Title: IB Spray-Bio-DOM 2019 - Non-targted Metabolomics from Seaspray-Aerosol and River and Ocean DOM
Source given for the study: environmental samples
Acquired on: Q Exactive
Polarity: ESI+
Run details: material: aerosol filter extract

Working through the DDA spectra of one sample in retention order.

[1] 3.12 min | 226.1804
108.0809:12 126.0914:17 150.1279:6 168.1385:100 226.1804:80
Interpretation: Peaks explained: 168.1385 C10H18NO+, 126.0914 C7H12NO+, 108.0809 C7H10N+. Ion C13H24NO2+, likely [M+H]+ of C13H23NO2; structure open. Estimated probability 0.95.

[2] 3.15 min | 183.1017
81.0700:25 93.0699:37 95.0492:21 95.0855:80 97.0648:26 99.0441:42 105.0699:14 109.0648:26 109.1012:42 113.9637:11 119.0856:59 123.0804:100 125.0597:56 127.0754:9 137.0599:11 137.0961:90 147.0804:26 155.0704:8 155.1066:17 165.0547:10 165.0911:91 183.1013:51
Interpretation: Ion formula C10H15O3+; adduct and structure open. Estimated probability 1.00.

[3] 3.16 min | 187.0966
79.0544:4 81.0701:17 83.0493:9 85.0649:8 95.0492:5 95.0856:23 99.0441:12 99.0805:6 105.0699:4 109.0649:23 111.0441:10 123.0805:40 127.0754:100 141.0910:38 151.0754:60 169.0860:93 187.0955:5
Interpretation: Peaks explained: 169.0860 C9H13O3+, 151.0754 C9H11O2+, 127.0754 C7H11O2+. Ion C9H15O4+, likely [M+H]+ of C9H14O4; structure open. Estimated probability 0.84.

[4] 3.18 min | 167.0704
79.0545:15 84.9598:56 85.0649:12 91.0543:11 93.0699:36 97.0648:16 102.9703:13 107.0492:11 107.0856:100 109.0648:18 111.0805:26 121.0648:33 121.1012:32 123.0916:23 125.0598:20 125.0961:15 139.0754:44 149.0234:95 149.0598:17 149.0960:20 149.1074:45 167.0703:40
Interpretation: Ion formula C9H11O3+; adduct and structure open. Estimated probability 1.00.

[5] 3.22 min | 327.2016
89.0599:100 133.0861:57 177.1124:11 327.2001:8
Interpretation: Main product ions: 177.1124 C8H17O4+, 89.0599 C4H9O2+. heptaethylene glycol, OCCOCCOCCOCCOCCOCCOCCO; C14H30O8, [M+H]+. No standard was run. Estimated probability 0.97.
Structure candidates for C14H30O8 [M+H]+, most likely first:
- heptaethylene glycol, OCCOCCOCCOCCOCCOCCOCCO (0.97)
- other (0.03)

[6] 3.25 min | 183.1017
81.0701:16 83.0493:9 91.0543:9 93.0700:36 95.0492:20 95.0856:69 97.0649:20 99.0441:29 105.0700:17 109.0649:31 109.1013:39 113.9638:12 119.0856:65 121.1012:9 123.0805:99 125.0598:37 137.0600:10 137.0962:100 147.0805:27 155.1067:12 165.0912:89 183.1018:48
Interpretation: Ion formula C10H15O3+; adduct and structure open. Estimated probability 1.00.

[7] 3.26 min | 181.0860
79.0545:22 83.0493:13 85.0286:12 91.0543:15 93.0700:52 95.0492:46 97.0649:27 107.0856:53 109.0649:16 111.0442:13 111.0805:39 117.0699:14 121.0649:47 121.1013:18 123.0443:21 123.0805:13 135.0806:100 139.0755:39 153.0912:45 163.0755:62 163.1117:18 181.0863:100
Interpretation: Fragment formulas: 163.0755 C10H11O2+, 135.0806 C9H11O+, 107.0856 C8H11+. Ion formula C10H13O3+; adduct and structure open. Estimated probability 1.00.

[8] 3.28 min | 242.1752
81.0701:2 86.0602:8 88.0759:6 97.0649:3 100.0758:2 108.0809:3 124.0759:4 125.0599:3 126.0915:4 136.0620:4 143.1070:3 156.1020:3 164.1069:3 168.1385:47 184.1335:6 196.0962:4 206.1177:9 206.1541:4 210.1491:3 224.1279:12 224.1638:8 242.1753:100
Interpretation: Fragment formulas: 224.1638 C13H22NO2+, 168.1385 C10H18NO+, 88.0759 C4H10NO+, 86.0602 C4H8NO+. Ion formula probably C13H24NO3+. Estimated probability 0.78.

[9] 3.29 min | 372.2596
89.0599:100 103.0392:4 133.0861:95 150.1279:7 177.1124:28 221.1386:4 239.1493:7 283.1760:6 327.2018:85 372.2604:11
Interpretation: Assigned ions: 327.2018 C14H31O8+, 89.0599 C4H9O2+. Ion C16H38NO8+, likely [M+NH4]+ of C16H34O8; structure open. Estimated probability 0.95.
Structure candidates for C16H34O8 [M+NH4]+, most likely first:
- CCOCCOCCOCCOCCOCCOCCOCCO (0.20)
- other (0.80)

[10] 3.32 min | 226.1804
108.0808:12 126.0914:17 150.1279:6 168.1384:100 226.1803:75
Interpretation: Ion C13H24NO2+, likely [M+H]+ of C13H23NO2; structure open. Estimated probability 0.95.

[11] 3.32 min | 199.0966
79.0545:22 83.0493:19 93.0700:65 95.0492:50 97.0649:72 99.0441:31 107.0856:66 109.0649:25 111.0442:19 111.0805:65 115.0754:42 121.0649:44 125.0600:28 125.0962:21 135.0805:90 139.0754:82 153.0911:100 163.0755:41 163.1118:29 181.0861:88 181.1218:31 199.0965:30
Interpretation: Peaks explained: 181.0861 C10H13O3+, 153.0911 C9H13O2+, 139.0754 C8H11O2+, 135.0805 C9H11O+. Ion C10H15O4+, likely [M+H]+ of C10H14O4; structure open. Estimated probability 0.84.

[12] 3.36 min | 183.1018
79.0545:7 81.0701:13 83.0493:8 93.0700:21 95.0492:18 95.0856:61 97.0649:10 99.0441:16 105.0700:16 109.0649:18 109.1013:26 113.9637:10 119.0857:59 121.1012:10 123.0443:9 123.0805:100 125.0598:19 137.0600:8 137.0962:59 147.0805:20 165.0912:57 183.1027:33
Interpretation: Ion formula C10H15O3+; adduct and structure open. Estimated probability 1.00.

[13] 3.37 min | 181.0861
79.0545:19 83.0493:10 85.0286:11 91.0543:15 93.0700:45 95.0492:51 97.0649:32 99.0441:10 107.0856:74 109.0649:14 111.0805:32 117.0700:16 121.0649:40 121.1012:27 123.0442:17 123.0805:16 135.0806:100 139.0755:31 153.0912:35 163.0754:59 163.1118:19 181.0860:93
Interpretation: Main product ions: 163.0754 C10H11O2+, 135.0806 C9H11O+, 107.0856 C8H11+, 95.0492 C6H7O+. Ion formula C10H13O3+; adduct and structure open. Estimated probability 1.00.

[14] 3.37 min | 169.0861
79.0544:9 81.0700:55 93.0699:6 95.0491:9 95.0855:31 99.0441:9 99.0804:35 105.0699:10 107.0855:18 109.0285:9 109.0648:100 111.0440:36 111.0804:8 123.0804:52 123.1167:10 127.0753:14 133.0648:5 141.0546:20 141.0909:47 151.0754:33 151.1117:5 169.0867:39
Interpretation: Fragment formulas: 141.0909 C8H13O2+, 111.0440 C6H7O2+, 109.0648 C7H9O+, 81.0700 C6H9+. Ion formula C9H13O3+; adduct and structure open. Estimated probability 0.99.

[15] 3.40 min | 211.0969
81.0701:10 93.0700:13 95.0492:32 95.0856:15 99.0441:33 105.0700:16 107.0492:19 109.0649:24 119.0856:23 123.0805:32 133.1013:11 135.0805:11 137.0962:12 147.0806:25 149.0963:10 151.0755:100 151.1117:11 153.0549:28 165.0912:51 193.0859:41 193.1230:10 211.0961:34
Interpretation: Fragment formulas: 165.0912 C10H13O2+, 151.0755 C9H11O2+. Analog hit: artemisinin | CC1CCC2C(C)C(=O)OC3OC4(C)CCC1C32OO4 | [M+H-H2O]+ | delta -54.0470 | -C4H6. Ion formula C11H15O4+. The scaffold is a hypothesis.

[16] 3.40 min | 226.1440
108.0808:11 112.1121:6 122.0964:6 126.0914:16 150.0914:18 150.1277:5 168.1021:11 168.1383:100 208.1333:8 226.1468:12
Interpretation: Peaks explained: 208.1333 C12H18NO2+, 168.1383 C10H18NO+, 168.1021 C9H14NO2+, 150.0914 C9H12NO+, 126.0914 C7H12NO+, 108.0808 C7H10N+. Ion C12H20NO3+, likely [M+H]+ of C12H19NO3; structure open. Estimated probability 0.70.

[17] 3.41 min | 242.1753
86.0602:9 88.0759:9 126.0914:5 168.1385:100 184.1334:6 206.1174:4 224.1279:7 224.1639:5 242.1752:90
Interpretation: Ion C13H24NO3+, likely [M+H]+ of C13H23NO3; structure open. Estimated probability 0.92.

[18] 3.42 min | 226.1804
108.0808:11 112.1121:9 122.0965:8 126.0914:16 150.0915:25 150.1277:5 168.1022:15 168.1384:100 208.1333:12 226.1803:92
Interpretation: Fragment formulas: 168.1384 C10H18NO+, 168.1022 C9H14NO2+, 126.0914 C7H12NO+. Ion C13H24NO2+, likely [M+H]+ of C13H23NO2; structure open. Estimated probability 0.92.

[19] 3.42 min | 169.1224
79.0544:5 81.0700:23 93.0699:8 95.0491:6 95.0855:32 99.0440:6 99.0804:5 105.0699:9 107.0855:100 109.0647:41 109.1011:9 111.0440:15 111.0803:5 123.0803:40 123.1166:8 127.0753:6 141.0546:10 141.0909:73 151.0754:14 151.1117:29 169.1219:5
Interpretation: Main product ions: 151.1117 C10H15O+, 141.0909 C8H13O2+, 109.0647 C7H9O+, 107.0855 C8H11+, 95.0855 C7H11+, 81.0700 C6H9+. Ion formula C10H17O2+; adduct and structure open. Estimated probability 1.00.

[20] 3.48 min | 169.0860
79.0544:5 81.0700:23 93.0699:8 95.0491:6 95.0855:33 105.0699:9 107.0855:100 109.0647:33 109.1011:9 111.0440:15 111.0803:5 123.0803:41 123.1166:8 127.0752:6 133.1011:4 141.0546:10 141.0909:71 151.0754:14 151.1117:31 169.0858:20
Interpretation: Assigned ions: 141.0909 C8H13O2+, 111.0440 C6H7O2+, 109.0647 C7H9O+, 107.0855 C8H11+, 95.0855 C7H11+, 81.0700 C6H9+. Ion formula C9H13O3+; adduct and structure open. Estimated probability 1.00.
